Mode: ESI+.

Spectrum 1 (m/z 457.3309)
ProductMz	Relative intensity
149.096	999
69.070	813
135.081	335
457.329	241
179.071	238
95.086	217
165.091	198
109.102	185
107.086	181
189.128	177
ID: Main product ions: 149.096 C10H13O+, 69.070 C5H9+. Ion formula C29H45O4+; adduct and structure open. Estimated probability 0.98. Retention time: 4.5 min.

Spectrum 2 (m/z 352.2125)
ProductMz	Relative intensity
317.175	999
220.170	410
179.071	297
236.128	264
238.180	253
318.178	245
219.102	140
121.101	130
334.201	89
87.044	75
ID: Ion formula C19H30NO5+; adduct and structure open. Estimated probability 0.99. Retention time: 4.5 min.

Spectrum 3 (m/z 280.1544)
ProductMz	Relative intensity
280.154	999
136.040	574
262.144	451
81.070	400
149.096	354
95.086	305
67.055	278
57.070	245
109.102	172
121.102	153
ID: Main product ions: 262.144 C15H20NO3+, 136.040 C7H6NO2+. Ion formula C15H22NO4+; adduct and structure open. Likely class: Benzene and substituted derivatives. Estimated probability 1.00. Retention time: 4.6 min.

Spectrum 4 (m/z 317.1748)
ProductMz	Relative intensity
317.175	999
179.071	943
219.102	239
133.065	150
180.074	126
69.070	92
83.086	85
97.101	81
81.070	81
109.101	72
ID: Assigned ions: 219.102 C13H15O3+, 179.071 C10H11O3+. Ion formula C19H25O4+; adduct and structure open. Estimated probability 0.99. Retention time: 4.6 min.

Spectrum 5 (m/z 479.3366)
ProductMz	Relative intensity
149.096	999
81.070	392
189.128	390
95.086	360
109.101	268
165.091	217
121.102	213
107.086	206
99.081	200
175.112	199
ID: Assigned ions: 189.128 C13H17O+, 149.096 C10H13O+, 95.086 C7H11+, 81.070 C6H9+. Ion formula C28H47O6+; adduct and structure open. Estimated probability 0.99. Retention time: 4.6 min.

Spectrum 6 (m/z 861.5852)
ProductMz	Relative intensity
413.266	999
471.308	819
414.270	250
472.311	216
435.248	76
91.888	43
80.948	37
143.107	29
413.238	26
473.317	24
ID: Not annotated. Retention time: 4.7 min.

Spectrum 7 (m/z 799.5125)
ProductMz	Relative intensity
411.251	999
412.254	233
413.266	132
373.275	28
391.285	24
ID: Main product ions: 413.266 C24H38NaO4+, 411.251 C24H36NaO4+. Ion formula C48H72NaO8+; adduct and structure open. Likely class: Steroids and steroid derivatives. Estimated probability 1.00. Retention time: 4.8 min.

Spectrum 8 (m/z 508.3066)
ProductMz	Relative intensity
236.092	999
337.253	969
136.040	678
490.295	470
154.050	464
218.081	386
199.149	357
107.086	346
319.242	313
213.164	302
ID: Fragments: 490.295 C31H40NO4+, 337.253 C24H33O+, 236.092 C12H14NO4+, 136.040 C7H6NO2+. Ion formula C31H42NO5+; adduct and structure open. Likely class: Steroids and steroid derivatives. Estimated probability 0.92. Retention time: 5.0 min.

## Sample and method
Sample origin: Homo sapiens
Mass spectrometer: Q Exactive
Preparation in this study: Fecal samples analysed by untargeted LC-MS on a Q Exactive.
Material: feces
Clinical group: inflammatory bowel disease
Study: IBD Stool Samples Metabolomics
